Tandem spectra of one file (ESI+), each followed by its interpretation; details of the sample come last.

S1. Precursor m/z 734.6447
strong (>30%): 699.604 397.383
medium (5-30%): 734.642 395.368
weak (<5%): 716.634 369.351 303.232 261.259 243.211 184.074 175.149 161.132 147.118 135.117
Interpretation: C49H84NO3+; most likely C49H80O3 as [M+NH4]+. No structure assigned. Likely class: Steroids and steroid derivatives. RT = 575 s.
Assigned peaks: 734.642 = precursor; 397.383 = C29H49+; 395.368 = C29H47+; 369.351 = C27H45+; 303.232 = C20H31O2+
Candidates for C49H80O3 [M+NH4]+, with the chance of each: CCCCCC=CCC=CCC=CC=CC(O)CCCC(=O)OC1CCC2(C)C(=CCC3C2CCC2(C)C(C(C)CCC(CC)C(C)C)CCC32)C1 (in silico), p=0.06; CCCCCC(O)C=CC=CCC=CCC=CCCCC(=O)OC1CCC2(C)C(=CCC3C2CCC2(C)C(C(C)CCC(CC)C(C)C)CCC32)C1 (in silico), p=0.04; not listed, p=0.90

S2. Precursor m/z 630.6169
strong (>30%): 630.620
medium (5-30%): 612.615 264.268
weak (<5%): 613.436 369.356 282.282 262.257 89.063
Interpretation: Cer 18:1;O2/24:1, C42H81NO3, [M+H-H2O]+; ceramide by its class-specific fragments. RT = 577 s.
Assigned peaks: 630.620 = precursor; 264.268 = C18H34N+

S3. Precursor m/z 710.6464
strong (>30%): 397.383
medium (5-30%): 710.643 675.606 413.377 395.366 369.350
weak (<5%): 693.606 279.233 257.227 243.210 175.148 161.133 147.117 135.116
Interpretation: C47H84NO3+; most likely C47H80O3 as [M+NH4]+. No structure assigned. Likely class: Steroids and steroid derivatives. RT = 577 s.
Assigned peaks: 710.643 = precursor; 675.606 = C47H79O2+; 413.377 = C29H49O+; 397.383 = C29H49+; 395.366 = C29H47+
Candidates for C47H80O3 [M+NH4]+, with the chance of each: CCC=CCC=CCC=CCCCCCCCC(=O)OC1(O)CCCC2CCC3C4CCC(C(C)CCC(CC)C(C)C)C4(C)CCC3C21C, p=0.07; CCCCCC=CC=CC(O)CCCCCCCC(=O)OC1CCC2(C)C(=CCC3C2CCC2(C)C(C(C)CCC(CC)C(C)C)CCC32)C1 (in silico), p=0.06; CCCCCC(O)C=CC=CCCCCCCCC(=O)OC1CCC2(C)C(=CCC3C2CCC2(C)C(C(C)CCC(CC)C(C)C)CCC32)C1 (in silico), p=0.05; CCCCCC1OC1CC=CCCCCCCCC(=O)OC1CCC2(C)C(=CCC3C2CCC2(C)C(C(C)CCC(CC)C(C)C)CCC32)C1 (in silico), p=0.04; not listed, p=0.78

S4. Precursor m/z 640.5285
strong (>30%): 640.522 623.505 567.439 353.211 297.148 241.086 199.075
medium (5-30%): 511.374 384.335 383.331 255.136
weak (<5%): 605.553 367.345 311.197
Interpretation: C41H70NO4+; most likely C41H66O4 as [M+NH4]+. No structure assigned. RT = 580 s.
Assigned peaks: 623.505 = C41H67O4+; 567.439 = C37H59O4+; 383.331 = C27H43O+; 241.086 = C15H13O3+; 199.075 = C13H11O2+

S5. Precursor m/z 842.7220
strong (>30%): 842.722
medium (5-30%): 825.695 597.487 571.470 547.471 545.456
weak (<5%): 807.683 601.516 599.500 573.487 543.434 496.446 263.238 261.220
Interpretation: Lipid: TG 50:5 (C53H92O6, [M+NH4]+). RT = 585 s.
Assigned peaks: 842.722 = precursor; 825.695 = C53H93O6+; 597.487 = C39H65O4+; 573.487 = C37H65O4+; 547.471 = C35H63O4+; 545.456 = C35H61O4+

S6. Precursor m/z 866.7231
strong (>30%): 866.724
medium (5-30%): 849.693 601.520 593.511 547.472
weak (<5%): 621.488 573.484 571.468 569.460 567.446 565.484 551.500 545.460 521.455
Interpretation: triacylglycerol; TG 52:7; C55H92O6; [M+NH4]+. RT = 586 s.
Assigned peaks: 866.724 = precursor; 621.488 = C41H65O4+; 601.520 = C39H69O4+; 569.460 = C37H61O4+; 565.484 = C35H65O5+; 547.472 = C35H63O4+; 545.460 = C35H61O4+; 521.455 = C33H61O4+

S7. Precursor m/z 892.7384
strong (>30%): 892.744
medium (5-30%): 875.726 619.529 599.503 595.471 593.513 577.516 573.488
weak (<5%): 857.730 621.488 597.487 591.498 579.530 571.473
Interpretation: Composition C57H98NO6+; not identified further. Likely class: Glycerolipids. RT = 586 s.
Assigned peaks: 892.744 = precursor; 857.730 = C57H95NO4+•; 621.488 = C41H65O4+; 619.529 = C39H71O5+; 599.503 = C39H67O4+; 597.487 = C39H65O4+; 595.471 = C39H63O4+; 593.513 = C37H69O5+; 591.498 = C37H67O5+; 573.488 = C37H65O4+; 571.473 = C37H63O4+

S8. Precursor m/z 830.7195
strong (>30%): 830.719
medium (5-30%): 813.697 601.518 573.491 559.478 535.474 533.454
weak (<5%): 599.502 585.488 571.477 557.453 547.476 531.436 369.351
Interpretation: Level 3: TG 49:4 | C52H92O6 | [M+NH4]+. RT = 593 s.
Assigned peaks: 830.719 = precursor; 813.697 = C52H93O6+; 601.518 = C39H69O4+; 599.502 = C39H67O4+; 585.488 = C38H65O4+; 573.491 = C37H65O4+; 571.477 = C37H63O4+; 547.476 = C35H63O4+; 535.474 = C34H63O4+; 369.351 = C27H45+

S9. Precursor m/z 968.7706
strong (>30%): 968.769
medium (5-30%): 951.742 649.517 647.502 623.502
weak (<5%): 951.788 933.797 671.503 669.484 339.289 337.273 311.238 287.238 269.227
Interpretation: Lipid: TG 60:12 (C63H98O6, [M+NH4]+). RT = 594 s.
Assigned peaks: 968.769 = precursor; 951.742 = C63H99O6+; 671.503 = C45H67O4+; 649.517 = C43H69O4+; 647.502 = C43H67O4+; 623.502 = C41H67O4+; 339.289 = C21H39O3+; 337.273 = C21H37O3+; 311.238 = C22H31O+; 287.238 = C20H31O+; 269.227 = C20H29+

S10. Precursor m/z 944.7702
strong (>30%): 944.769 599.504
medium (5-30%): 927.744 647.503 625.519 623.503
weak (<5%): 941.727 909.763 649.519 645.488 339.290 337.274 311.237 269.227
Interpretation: Level 3: TG 58:10 | C61H98O6 | [M+NH4]+. RT = 599 s.
Assigned peaks: 944.769 = precursor; 927.744 = C61H99O6+; 649.519 = C43H69O4+; 647.503 = C43H67O4+; 645.488 = C43H65O4+; 625.519 = C41H69O4+; 623.503 = C41H67O4+; 599.504 = C39H67O4+; 339.290 = C21H39O3+; 337.274 = C21H37O3+; 311.237 = C22H31O+

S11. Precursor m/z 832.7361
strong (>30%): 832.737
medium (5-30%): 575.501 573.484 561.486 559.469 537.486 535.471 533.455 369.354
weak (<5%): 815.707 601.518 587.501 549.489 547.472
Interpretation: Composition C52H98NO6+; not identified further. Likely class: Glycerolipids. RT = 605 s.
Assigned peaks: 832.737 = precursor; 601.518 = C39H69O4+; 561.486 = C36H65O4+; 549.489 = C35H65O4+; 547.472 = C35H63O4+; 537.486 = C34H65O4+; 535.471 = C34H63O4+; 533.455 = C34H61O4+; 369.354 = C27H45+

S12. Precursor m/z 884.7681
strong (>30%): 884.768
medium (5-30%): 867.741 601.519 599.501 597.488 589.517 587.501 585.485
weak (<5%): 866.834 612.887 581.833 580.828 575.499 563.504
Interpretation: triacylglycerol; TG 53:5; C56H98O6; [M+NH4]+. RT = 613 s.
Assigned peaks: 884.768 = precursor; 867.741 = C56H99O6+; 601.519 = C39H69O4+; 597.488 = C39H65O4+; 563.504 = C36H67O4+

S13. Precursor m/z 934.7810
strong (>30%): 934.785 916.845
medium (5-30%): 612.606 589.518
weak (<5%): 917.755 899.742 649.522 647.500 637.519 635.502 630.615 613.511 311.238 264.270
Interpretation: [M+NH4]+ of TG 57:8, C60H100O6 (rule-based lipid annotation). RT = 614 s.
Assigned peaks: 934.785 = precursor; 649.522 = C43H69O4+; 637.519 = C42H69O4+; 635.502 = C42H67O4+; 589.518 = C38H69O4+; 264.270 = C18H34N+

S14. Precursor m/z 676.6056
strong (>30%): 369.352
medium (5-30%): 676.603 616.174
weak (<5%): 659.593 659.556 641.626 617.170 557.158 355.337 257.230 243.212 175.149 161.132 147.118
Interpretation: Fragments are those of a cholesteryl ester. Mass fits CE 19:4, C46H74O2, as [M+NH4]+. RT = 633 s.
Assigned peaks: 676.603 = precursor; 369.352 = C27H45+; 243.212 = C18H27+

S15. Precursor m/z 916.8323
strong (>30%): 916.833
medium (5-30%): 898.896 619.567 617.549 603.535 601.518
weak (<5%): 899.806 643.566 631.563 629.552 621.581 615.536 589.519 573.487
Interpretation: Lipid: TG 55:3 (C58H106O6, [M+NH4]+). RT = 650 s.
Assigned peaks: 916.833 = precursor; 899.806 = C58H107O6+; 643.566 = C42H75O4+; 629.552 = C41H73O4+; 621.581 = C40H77O4+; 619.567 = C40H75O4+; 617.549 = C40H73O4+; 615.536 = C40H71O4+; 603.535 = C39H71O4+; 601.518 = C39H69O4+; 589.519 = C38H69O4+; 573.487 = C37H65O4+

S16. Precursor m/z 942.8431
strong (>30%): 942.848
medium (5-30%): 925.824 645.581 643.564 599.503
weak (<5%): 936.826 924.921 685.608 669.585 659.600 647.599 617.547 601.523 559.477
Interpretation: Lipid: TG 57:4 (C60H108O6, [M+NH4]+). RT = 652 s.
Assigned peaks: 942.848 = precursor; 925.824 = C60H109O6+; 669.585 = C44H77O4+; 659.600 = C43H79O4+; 647.599 = C42H79O4+; 645.581 = C42H77O4+; 643.564 = C42H75O4+; 601.523 = C39H69O4+; 599.503 = C39H67O4+; 559.477 = C36H63O4+

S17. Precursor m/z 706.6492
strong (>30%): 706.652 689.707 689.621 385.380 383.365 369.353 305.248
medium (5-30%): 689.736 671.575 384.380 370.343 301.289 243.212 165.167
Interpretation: Level 3: CE 21:3 | C48H80O2 | [M+NH4]+. RT = 653 s.
Assigned peaks: 706.652 = precursor; 369.353 = C27H45+; 305.248 = C20H33O2+; 301.289 = C22H37+; 243.212 = C18H27+

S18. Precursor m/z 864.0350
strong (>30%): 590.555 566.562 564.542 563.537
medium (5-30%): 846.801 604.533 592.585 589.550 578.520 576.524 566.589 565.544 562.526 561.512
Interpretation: Unassigned. RT = 656 s

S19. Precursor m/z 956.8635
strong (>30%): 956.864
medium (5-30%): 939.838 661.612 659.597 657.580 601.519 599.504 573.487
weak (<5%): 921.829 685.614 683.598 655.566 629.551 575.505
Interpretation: [M+NH4]+ of TG 58:4, C61H110O6 (rule-based lipid annotation). RT = 657 s.
Assigned peaks: 956.864 = precursor; 939.838 = C61H111O6+; 921.829 = C61H109O5+; 685.614 = C45H81O4+; 683.598 = C45H79O4+; 661.612 = C43H81O4+; 659.597 = C43H79O4+; 657.580 = C43H77O4+; 655.566 = C43H75O4+; 629.551 = C41H73O4+; 601.519 = C39H69O4+; 599.504 = C39H67O4+; 573.487 = C37H65O4+

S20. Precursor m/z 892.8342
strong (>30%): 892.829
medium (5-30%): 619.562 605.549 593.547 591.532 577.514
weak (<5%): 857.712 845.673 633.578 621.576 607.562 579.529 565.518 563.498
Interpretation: triacylglycerol; TG 53:1; C56H106O6; [M+NH4]+. RT = 660 s.
Assigned peaks: 892.829 = precursor; 605.549 = C39H73O4+; 565.518 = C36H69O4+

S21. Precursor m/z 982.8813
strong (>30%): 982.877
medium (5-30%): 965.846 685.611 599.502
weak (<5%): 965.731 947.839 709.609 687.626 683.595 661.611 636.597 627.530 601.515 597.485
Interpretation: Composition C63H116NO6+; not identified further. Likely class: Glycerolipids. RT = 660 s.
Assigned peaks: 982.877 = precursor; 685.611 = C45H81O4+; 683.595 = C45H79O4+; 599.502 = C39H67O4+

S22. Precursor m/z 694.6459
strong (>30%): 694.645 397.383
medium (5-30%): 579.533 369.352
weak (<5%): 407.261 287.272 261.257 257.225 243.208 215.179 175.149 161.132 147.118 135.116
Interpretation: SE 29:1/18:2, CCCCCC=CCC=CCCCCCCCC(=O)OC1CCC2(C)C(=CCC3C2CCC2(C)C(C(C)CCC(CC)C(C)C)CCC32)C1 or a close isomer (C47H80O2, [M+NH4]+). RT = 661 s.
Assigned peaks: 694.645 = precursor; 397.383 = C29H49+; 369.352 = C27H45+
Candidates for C47H80O2 [M+NH4]+, with the chance of each: SE 29:1/18:2, CCCCCC=CCC=CCCCCCCCC(=O)OC1CCC2(C)C(=CCC3C2CCC2(C)C(C(C)CCC(CC)C(C)C)CCC32)C1, p=0.46; CCCCCC1CC1CC1CC1CCCCCCCC(=O)OC1CCC2(C)C(=CCC3C2CCC2(C)C(C(C)CCCC(C)C)CCC32)C1, p=0.09; not listed, p=0.45

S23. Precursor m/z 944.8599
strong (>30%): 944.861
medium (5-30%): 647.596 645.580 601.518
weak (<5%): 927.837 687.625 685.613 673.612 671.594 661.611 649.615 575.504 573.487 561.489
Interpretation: Level 3: TG 57:3 | C60H110O6 | [M+NH4]+. RT = 662 s.
Assigned peaks: 944.861 = precursor; 927.837 = C60H111O6+; 685.613 = C45H81O4+; 673.612 = C44H81O4+; 661.611 = C43H81O4+; 649.615 = C42H81O4+; 647.596 = C42H79O4+; 645.580 = C42H77O4+; 601.518 = C39H69O4+; 575.504 = C37H67O4+; 573.487 = C37H65O4+; 561.489 = C36H65O4+

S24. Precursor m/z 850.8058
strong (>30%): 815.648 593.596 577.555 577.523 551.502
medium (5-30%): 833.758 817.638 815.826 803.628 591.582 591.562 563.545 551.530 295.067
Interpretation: No annotation. RT = 669 s

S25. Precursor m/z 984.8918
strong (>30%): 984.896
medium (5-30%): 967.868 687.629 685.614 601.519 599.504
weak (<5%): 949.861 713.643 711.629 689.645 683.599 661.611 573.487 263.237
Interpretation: triacylglycerol; TG 60:4; C63H114O6; [M+NH4]+. RT = 673 s.
Assigned peaks: 984.896 = precursor; 967.868 = C63H115O6+; 949.861 = C63H113O5+; 711.629 = C47H83O4+; 689.645 = C45H85O4+; 687.629 = C45H83O4+; 685.614 = C45H81O4+; 601.519 = C39H69O4+; 599.504 = C39H67O4+; 573.487 = C37H65O4+

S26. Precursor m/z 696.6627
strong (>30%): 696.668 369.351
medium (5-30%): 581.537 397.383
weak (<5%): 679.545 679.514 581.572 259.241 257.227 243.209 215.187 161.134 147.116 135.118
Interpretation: CE 20:1, C47H82O2, [M+NH4]+; cholesteryl ester by its class-specific fragments. RT = 682 s.
Assigned peaks: 696.668 = precursor; 397.383 = C29H49+; 369.351 = C27H45+

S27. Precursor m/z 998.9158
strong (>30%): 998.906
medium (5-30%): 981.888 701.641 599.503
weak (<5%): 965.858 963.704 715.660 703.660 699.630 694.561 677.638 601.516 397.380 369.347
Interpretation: [M+NH4]+ of TG 61:4, C64H116O6 (rule-based lipid annotation). Sum composition; the individual chains are not resolved. RT = 683 s.
Assigned peaks: 998.906 = precursor; 981.888 = C64H117O6+; 715.660 = C47H87O4+; 703.660 = C46H87O4+; 699.630 = C46H83O4+; 599.503 = C39H67O4+

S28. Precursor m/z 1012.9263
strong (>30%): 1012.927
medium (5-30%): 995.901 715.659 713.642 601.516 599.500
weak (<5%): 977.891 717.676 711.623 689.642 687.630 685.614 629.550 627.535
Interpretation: Lipid: TG 62:4 (C65H118O6, [M+NH4]+). RT = 688 s.
Assigned peaks: 1012.927 = precursor; 995.901 = C65H119O6+; 717.676 = C47H89O4+; 715.659 = C47H87O4+; 627.535 = C41H71O4+

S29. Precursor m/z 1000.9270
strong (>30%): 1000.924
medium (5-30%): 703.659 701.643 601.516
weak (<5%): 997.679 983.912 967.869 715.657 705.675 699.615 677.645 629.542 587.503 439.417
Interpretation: triacylglycerol; TG 61:3; C64H118O6; [M+NH4]+. RT = 696 s.
Assigned peaks: 1000.924 = precursor; 705.675 = C46H89O4+; 703.659 = C46H87O4+; 701.643 = C46H85O4+; 677.645 = C44H85O4+; 439.417 = C28H55O3+

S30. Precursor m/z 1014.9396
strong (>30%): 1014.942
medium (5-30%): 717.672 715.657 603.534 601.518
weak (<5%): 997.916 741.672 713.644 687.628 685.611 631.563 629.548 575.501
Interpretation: Level 3: TG 62:3 | C65H120O6 | [M+NH4]+. RT = 701 s.
Assigned peaks: 1014.942 = precursor; 997.916 = C65H121O6+; 713.644 = C47H85O4+; 687.628 = C45H83O4+; 603.534 = C39H71O4+; 601.518 = C39H69O4+

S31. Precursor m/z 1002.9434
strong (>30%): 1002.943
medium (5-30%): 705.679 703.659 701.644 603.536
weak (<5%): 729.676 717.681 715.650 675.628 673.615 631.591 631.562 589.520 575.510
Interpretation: Lipid: TG 61:2 (C64H120O6, [M+NH4]+). RT = 709 s.
Assigned peaks: 1002.943 = precursor; 729.676 = C48H89O4+; 717.681 = C47H89O4+; 705.679 = C46H89O4+; 703.659 = C46H87O4+; 701.644 = C46H85O4+; 675.628 = C44H83O4+; 673.615 = C44H81O4+; 631.591 = C38H79O6+; 603.536 = C39H71O4+; 589.520 = C38H69O4+

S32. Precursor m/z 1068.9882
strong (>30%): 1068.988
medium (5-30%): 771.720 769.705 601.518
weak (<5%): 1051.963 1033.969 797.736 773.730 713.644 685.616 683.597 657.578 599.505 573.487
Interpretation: C69H130NO6+; most likely C69H126O6 as [M+NH4]+. No structure assigned. Likely class: Glycerolipids. RT = 722 s.
Assigned peaks: 1068.988 = precursor; 1051.963 = C69H127O6+; 797.736 = C53H97O4+; 771.720 = C51H95O4+; 769.705 = C51H93O4+; 713.644 = C47H85O4+; 685.616 = C45H81O4+; 683.597 = C45H79O4+; 601.518 = C39H69O4+; 599.505 = C39H67O4+

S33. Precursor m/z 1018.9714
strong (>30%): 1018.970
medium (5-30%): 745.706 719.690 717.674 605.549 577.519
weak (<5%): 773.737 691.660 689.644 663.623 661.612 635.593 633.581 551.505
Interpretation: triacylglycerol; TG 62:1; C65H124O6; [M+NH4]+. Sum composition; the individual chains are not resolved. RT = 736 s.
Assigned peaks: 1018.970 = precursor; 773.737 = C51H97O4+; 745.706 = C49H93O4+; 719.690 = C47H91O4+; 717.674 = C47H89O4+; 691.660 = C45H87O4+; 689.644 = C45H85O4+; 661.612 = C43H81O4+; 633.581 = C41H77O4+; 605.549 = C39H73O4+; 577.519 = C37H69O4+

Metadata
Organism or sample type: Rattus norvegicus
Time: 52 weeks of diet
Genotype: low capacity runner
Method: reversed phase LC-QTOF
Treatment: caloric restriction 40%
Feeding state: Fed
Material: plasma
Project: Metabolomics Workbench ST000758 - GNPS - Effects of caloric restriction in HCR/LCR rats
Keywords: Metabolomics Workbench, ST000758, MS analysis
